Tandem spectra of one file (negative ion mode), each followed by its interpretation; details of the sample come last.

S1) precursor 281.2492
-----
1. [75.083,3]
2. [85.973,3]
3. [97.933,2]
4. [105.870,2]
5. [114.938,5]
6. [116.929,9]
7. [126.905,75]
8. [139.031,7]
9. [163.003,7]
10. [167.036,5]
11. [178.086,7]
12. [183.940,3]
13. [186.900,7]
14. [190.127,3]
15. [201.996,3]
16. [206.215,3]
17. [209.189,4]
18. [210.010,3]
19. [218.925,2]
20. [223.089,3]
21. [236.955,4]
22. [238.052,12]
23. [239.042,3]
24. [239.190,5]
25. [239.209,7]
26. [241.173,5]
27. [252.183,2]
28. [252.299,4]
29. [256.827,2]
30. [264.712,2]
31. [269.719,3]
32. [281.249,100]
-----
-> No annotation. Observed at 222 s.

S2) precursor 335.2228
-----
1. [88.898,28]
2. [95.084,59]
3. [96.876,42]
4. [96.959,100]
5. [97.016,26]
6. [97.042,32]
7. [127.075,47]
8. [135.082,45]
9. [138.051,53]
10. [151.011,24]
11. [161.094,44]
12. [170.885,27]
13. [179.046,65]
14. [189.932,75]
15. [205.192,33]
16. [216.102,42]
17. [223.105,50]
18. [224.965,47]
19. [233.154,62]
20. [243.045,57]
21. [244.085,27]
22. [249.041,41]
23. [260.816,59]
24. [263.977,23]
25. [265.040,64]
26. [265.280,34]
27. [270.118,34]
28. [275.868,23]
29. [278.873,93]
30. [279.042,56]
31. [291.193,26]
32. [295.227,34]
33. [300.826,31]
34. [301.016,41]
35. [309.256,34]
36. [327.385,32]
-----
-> Unknown. Observed at 248 s.

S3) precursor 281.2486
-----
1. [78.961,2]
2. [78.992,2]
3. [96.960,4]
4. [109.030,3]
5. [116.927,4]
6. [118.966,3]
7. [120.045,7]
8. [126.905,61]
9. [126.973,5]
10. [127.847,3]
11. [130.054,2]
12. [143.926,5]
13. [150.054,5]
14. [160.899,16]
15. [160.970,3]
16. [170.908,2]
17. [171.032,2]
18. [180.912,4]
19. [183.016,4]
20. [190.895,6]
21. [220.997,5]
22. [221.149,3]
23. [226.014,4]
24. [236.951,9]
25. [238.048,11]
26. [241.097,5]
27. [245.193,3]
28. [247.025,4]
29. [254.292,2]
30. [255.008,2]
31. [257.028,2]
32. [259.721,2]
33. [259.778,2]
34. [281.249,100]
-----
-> Unknown. Observed at 333 s.

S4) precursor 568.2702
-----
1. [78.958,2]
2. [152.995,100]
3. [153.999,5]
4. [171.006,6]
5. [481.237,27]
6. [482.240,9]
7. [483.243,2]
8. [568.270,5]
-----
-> [M-H]- of LPS 22:6, C28H44NO9P; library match, given at the level the spectrum supports. Class: lysophosphatidylserine. Observed at 344 s.
Annotated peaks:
  152.995 C3H6O5P-
  171.006 C3H8O6P-
  481.237 C25H38O7P-
  568.270 C28H43NO9P- (precursor)

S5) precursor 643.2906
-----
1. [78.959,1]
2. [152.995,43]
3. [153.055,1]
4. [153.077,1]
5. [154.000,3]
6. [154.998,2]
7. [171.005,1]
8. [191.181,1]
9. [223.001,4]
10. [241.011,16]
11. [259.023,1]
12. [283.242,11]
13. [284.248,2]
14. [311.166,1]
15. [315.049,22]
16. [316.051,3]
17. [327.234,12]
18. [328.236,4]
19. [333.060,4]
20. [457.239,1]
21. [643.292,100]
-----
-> Level 3: LPI 22:6 | C31H49O12P | [M-H]-. Observed at 344 s.
Annotated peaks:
  152.995 C3H6O5P-
  223.001 C6H8O7P-
  241.011 C6H10O8P-
  283.242 C21H31-
  327.234 C22H31O2-
  643.292 C31H48O12P- (precursor)

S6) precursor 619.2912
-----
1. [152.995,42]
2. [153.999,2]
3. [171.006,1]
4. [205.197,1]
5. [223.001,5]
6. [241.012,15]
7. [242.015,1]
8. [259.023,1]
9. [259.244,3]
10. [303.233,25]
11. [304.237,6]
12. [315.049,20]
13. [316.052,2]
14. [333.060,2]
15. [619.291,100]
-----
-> Lipid: LPI 20:4 (C29H49O12P, [M-H]-). Observed at 345 s.
Annotated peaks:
  152.995 C3H6O5P-
  223.001 C6H8O7P-
  241.012 C6H10O8P-
  259.244 C19H31-
  303.233 C20H31O2-
  619.291 C29H48O12P- (precursor)

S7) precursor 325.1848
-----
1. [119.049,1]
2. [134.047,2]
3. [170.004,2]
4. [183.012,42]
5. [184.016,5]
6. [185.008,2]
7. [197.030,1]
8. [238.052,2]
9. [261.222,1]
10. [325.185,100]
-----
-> Ion C18H29O3S-, likely [M-H]- of C18H30O3S; structure open. (p = 0.99). Observed at 356 s.
Structure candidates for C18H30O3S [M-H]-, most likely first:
  0.24 4-dodecan-6-ylbenzenesulfonic acid, CCCCCCC(CCCCC)c1ccc(S(=O)(=O)O)cc1
  0.13 4-dodecan-3-ylbenzenesulfonic acid, CCCCCCCCCC(CC)c1ccc(S(=O)(=O)O)cc1
  0.11 4-dodecan-5-ylbenzenesulfonic acid, CCCCCCCC(CCCC)c1ccc(S(=O)(=O)O)cc1
  0.05 Dodecylbenzenesulfonic acid, CCCCCCCCCCCCc1ccc(S(=O)(=O)O)cc1
  0.04 4-dodecan-4-ylbenzenesulfonic acid, CCCCCCCCC(CCC)c1ccc(S(=O)(=O)O)cc1
  0.43 something else
Annotated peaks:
  183.012 C8H7O3S-
  325.185 C18H29O3S- (precursor)

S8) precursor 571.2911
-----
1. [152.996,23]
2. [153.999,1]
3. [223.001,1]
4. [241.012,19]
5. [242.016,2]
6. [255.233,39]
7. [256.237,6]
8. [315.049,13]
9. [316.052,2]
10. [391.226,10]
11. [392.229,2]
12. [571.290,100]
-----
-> lysophosphatidylinositol; LPI 16:0; C25H49O12P; [M-H]-. Observed at 372 s.
Annotated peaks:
  152.996 C3H6O5P-
  241.012 C6H10O8P-
  255.233 C16H31O2-
  315.049 C9H16O10P-
  391.226 C19H36O6P-
  571.290 C25H48O12P- (precursor)

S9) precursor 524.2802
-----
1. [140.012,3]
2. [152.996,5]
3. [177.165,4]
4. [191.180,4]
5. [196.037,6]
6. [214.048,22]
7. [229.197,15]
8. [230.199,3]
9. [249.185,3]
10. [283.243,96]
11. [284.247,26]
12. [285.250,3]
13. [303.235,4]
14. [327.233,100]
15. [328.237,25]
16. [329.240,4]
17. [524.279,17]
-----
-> Lipid: LPE 22:6 (C27H44NO7P, [M-H]-). Observed at 374 s.
Annotated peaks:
  152.996 C3H6O5P-
  177.165 C13H21-
  191.180 C14H23-
  196.037 C5H11NO5P-
  214.048 C5H13NO6P-
  229.197 C17H25-
  283.243 C21H31-
  524.279 C27H43NO7P- (precursor)

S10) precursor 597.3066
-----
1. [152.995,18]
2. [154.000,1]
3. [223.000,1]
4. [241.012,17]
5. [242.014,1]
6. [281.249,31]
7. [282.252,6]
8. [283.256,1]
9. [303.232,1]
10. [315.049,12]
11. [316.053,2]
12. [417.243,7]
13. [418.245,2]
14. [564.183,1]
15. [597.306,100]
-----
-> [M-H]- of LPI 18:1, C27H51O12P (rule-based lipid annotation). Double-bond position and branching are not determined. Observed at 381 s.
Annotated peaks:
  152.995 C3H6O5P-
  241.012 C6H10O8P-
  281.249 C18H33O2-
  417.243 C21H38O6P-
  597.306 C27H50O12P- (precursor)

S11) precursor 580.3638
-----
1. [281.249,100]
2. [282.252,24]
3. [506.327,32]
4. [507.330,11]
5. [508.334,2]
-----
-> Lipid LPC 18:1 (C26H52NO7P, [M+CH3COO]-); chains and positions are not fixed. (p = 0.91). Observed at 401 s.
Annotated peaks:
  281.249 C18H33O2-
  506.327 C25H49NO7P-

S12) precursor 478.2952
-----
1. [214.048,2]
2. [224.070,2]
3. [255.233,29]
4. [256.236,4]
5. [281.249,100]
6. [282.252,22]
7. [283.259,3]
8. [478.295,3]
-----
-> Fragments are those of a lysophosphatidylethanolamine. Mass fits LPE 18:1, C23H46NO7P, as [M-H]-. Double-bond position and branching are not determined. Observed at 405 s.
Annotated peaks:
  255.233 C16H31O2-
  281.249 C18H33O2-
  478.295 C23H45NO7P- (precursor)
